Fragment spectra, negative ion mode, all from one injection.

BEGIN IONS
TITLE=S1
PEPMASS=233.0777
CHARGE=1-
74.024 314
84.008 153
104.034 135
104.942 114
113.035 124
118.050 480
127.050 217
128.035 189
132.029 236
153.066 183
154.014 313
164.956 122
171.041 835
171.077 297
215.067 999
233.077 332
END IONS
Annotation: Ion C8H13N2O6-, likely [M-H]- of C8H14N2O6; structure open. Likely class: Carboxylic acids and derivatives. Retention 3.0 min. Collision energy 57.
Assigned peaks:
74.024 C2H4NO2-
84.008 C3H2NO2-
104.034 C3H6NO3-
113.035 C4H5N2O2-
118.050 C4H8NO3-
127.050 C5H7N2O2-
128.035 C5H6NO3-
132.029 C4H6NO4-
153.066 C7H9N2O2-
154.014 C6H4NO4-
171.041 C6H7N2O4-
171.077 C7H11N2O3-
215.067 C8H11N2O5-
233.077 precursor
Chance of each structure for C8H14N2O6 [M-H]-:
aspartylthreonine, CC(O)C(NC(=O)C(N)CC(=O)O)C(=O)O 0.35
H-glu-ser-oh, NC(CCC(=O)O)C(=O)NC(CO)C(=O)O 0.04
beta-aspartyl-threonine, CC(O)C(NC(=O)CC(N)C(=O)O)C(=O)O 0.03
something else 0.58

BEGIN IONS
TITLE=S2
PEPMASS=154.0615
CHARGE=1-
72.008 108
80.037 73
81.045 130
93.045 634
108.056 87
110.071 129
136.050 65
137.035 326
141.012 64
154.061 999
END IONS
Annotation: Neutral formula C6H9N3O2 ([M-H]-); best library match histidine, SMILES NC(Cc1cnc[nH]1)C(=O)O. Retention 3.0 min. Collision energy 57.
Assigned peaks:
72.008 C2H2NO2-
81.045 C4H5N2- (piece *Cc1cnc[nH]1)
93.045 C5H5N2-
108.056 C5H6N3-
110.071 C5H8N3-
136.050 C6H6N3O-
137.035 C6H5N2O2-
154.061 precursor

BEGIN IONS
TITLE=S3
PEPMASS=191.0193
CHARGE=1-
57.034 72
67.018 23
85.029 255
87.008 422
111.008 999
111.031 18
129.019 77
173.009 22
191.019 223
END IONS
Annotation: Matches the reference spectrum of Citric acid. Formula C6H8O7, ion [M-H]-, structure C(=O)(O)CC(O)(CC(=O)O)C(=O)O. Retention 3.0 min. Collision energy 57.
Assigned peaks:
57.034 C3H5O-
85.029 C4H5O2-
87.008 C3H3O3-
111.008 C5H3O3-
129.019 C5H5O4-
173.009 C6H5O6-
191.019 precursor

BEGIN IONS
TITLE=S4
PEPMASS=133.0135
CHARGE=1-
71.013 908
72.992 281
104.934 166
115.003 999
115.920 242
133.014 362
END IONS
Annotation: The ion is C4H5O5-. Retention 3.0 min. Collision energy 57.
Assigned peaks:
71.013 C3H3O2-
72.992 C2HO3-
115.003 C4H3O4-
133.014 precursor

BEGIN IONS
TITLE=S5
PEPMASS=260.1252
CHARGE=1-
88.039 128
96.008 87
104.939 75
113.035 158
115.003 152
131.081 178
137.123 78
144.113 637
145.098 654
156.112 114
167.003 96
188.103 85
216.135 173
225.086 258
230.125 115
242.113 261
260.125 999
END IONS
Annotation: Ion C10H18N3O5-, likely [M-H]- of C10H19N3O5; structure open. Likely class: Carboxylic acids and derivatives. Retention 3.0 min. Collision energy 57.
Assigned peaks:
88.039 C3H6NO2-
96.008 C4H2NO2-
113.035 C4H5N2O2-
115.003 C4H3O4-
131.081 C5H11N2O2-
144.113 C6H14N3O-
145.098 C6H13N2O2-
156.112 C7H14N3O-
188.103 C7H14N3O3-
216.135 C9H18N3O3-
225.086 C10H13N2O4-
242.113 C10H16N3O4-
260.125 precursor
Chance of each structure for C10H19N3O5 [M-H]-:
Alpha-Aspartyl-lysine, NCCCCC(NC(=O)C(N)CC(=O)O)C(=O)O 0.30
H-Lys-Asp-OH, NCCCCC(N)C(=O)NC(CC(=O)O)C(=O)O 0.06
NC(CCCCNC(=O)C(N)CC(=O)O)C(=O)O 0.05
something else 0.59

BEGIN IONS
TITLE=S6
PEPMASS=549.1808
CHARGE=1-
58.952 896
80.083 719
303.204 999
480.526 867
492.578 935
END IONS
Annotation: Not annotated. Retention 3.1 min. Collision energy 57.

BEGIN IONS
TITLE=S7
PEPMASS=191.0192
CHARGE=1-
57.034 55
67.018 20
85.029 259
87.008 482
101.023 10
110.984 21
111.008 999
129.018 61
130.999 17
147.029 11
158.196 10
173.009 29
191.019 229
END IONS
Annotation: Citric acid, C6H8O7, [M-H]-, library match (level 2). SMILES O=C(O)CC(O)(CC(=O)O)C(=O)O. Retention 3.1 min. Collision energy 57.
Assigned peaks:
57.034 C3H5O-
67.018 C4H3O-
85.029 C4H5O2-
87.008 C3H3O3-
101.023 C4H5O3-
111.008 C5H3O3-
129.018 C5H5O4-
130.999 C4H3O5- (piece *C(O)(CC(=O)O)C(=O)O)
147.029 C5H7O5-
173.009 C6H5O6-
191.019 precursor

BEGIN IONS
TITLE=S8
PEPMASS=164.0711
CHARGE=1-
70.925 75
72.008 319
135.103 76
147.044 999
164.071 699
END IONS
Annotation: Ion C9H10NO2-, likely [M-H]- of C9H11NO2; structure open. Retention 3.2 min. Collision energy 57.
Assigned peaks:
72.008 C2H2NO2-
147.044 C9H7O2-
164.071 precursor
Chance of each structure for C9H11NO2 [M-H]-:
Phenylalanine, NC(Cc1ccccc1)C(=O)O 0.36
something else 0.64

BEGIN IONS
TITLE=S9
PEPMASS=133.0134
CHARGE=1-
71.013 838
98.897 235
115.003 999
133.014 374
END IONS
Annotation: The ion is C4H5O5-. Retention 3.2 min. Collision energy 57.
Assigned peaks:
71.013 C3H3O2-
115.003 C4H3O4-
133.014 precursor

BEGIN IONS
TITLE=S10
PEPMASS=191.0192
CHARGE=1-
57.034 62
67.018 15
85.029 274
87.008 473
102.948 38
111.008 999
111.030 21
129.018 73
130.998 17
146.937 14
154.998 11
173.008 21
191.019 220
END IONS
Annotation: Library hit: Citric acid; C6H8O7; [M-H]-; O=C(O)CC(O)(CC(=O)O)C(=O)O. Retention 3.2 min. Collision energy 57.
Assigned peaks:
57.034 C3H5O-
85.029 C4H5O2-
87.008 C3H3O3-
111.008 C5H3O3-
129.018 C5H5O4-
130.998 C4H3O5- (piece *C(O)(CC(=O)O)C(=O)O)
173.008 C6H5O6-
191.019 precursor

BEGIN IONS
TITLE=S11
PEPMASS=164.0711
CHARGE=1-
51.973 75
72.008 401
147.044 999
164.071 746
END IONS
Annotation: Ion C9H10NO2-, likely [M-H]- of C9H11NO2; structure open. Retention 3.2 min. Collision energy 57.
Assigned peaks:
72.008 C2H2NO2-
147.044 C9H7O2-
164.071 precursor

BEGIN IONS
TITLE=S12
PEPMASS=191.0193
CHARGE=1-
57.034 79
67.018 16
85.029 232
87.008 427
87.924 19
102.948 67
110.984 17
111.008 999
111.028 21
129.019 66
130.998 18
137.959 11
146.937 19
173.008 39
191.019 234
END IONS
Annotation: C6H8O7, seen as [M-H]-. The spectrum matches Citric acid, O=C(O)CC(O)(CC(=O)O)C(=O)O (MSI level 2). Retention 3.4 min. Collision energy 57.
Assigned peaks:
57.034 C3H5O-
85.029 C4H5O2-
87.008 C3H3O3-
111.008 C5H3O3-
129.019 C5H5O4-
130.998 C4H3O5- (piece *C(O)(CC(=O)O)C(=O)O)
173.008 C6H5O6-
191.019 precursor

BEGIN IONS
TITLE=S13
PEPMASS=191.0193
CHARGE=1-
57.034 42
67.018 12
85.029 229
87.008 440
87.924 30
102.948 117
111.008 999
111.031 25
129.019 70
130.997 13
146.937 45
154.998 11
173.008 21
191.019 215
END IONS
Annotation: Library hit: Citric acid; C6H8O7; [M-H]-; O=C(O)CC(O)(CC(=O)O)C(=O)O. Retention 3.6 min. Collision energy 57.
Assigned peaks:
57.034 C3H5O-
85.029 C4H5O2-
87.008 C3H3O3-
111.008 C5H3O3-
129.019 C5H5O4-
173.008 C6H5O6-
191.019 precursor

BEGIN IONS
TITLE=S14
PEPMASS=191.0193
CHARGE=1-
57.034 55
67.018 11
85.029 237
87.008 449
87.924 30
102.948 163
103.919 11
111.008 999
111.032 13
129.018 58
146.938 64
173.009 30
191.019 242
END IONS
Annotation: Level 2: Citric acid | C6H8O7 | [M-H]- | O=C(O)CC(O)(CC(=O)O)C(=O)O. Retention 3.6 min. Collision energy 57.
Assigned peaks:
57.034 C3H5O-
85.029 C4H5O2-
87.008 C3H3O3-
111.008 C5H3O3-
129.018 C5H5O4-
173.009 C6H5O6-
191.019 precursor

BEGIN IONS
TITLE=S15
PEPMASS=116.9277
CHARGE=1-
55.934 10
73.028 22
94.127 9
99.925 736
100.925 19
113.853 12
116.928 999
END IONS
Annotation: No confident match or formula. Retention 3.6 min. Collision energy 57.

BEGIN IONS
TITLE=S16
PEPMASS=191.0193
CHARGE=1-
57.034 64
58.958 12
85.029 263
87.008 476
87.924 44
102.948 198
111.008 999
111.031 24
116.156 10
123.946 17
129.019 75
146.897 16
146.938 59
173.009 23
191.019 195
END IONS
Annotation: Citric acid, C6H8O7, [M-H]-, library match (level 2). SMILES O=C(O)CC(O)(CC(=O)O)C(=O)O. Retention 3.7 min. Collision energy 57.
Assigned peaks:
57.034 C3H5O-
85.029 C4H5O2-
87.008 C3H3O3-
111.008 C5H3O3-
129.019 C5H5O4-
173.009 C6H5O6-
191.019 precursor

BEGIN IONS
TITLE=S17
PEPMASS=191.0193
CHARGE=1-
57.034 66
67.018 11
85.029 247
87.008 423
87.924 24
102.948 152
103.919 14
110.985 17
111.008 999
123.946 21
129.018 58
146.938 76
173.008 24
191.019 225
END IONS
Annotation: Putatively Citric acid (C6H8O7, [M-H]-): O=C(O)CC(O)(CC(=O)O)C(=O)O. Retention 3.8 min. Collision energy 57.
Assigned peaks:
57.034 C3H5O-
85.029 C4H5O2-
87.008 C3H3O3-
111.008 C5H3O3-
129.018 C5H5O4-
173.008 C6H5O6-
191.019 precursor

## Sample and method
Acquired on: Thermo Q Exactive HF hybrid Orbitrap
Sample metadata: dose: 20 µM; medium: Brain Heart Infusion; material: bacterial growth medium; run type: medium control; sample source: bacterial growth media; chromatography: HILIC; ACQUITY UPLC BEH Amide (150 x 2.1mm,1.7um)
Data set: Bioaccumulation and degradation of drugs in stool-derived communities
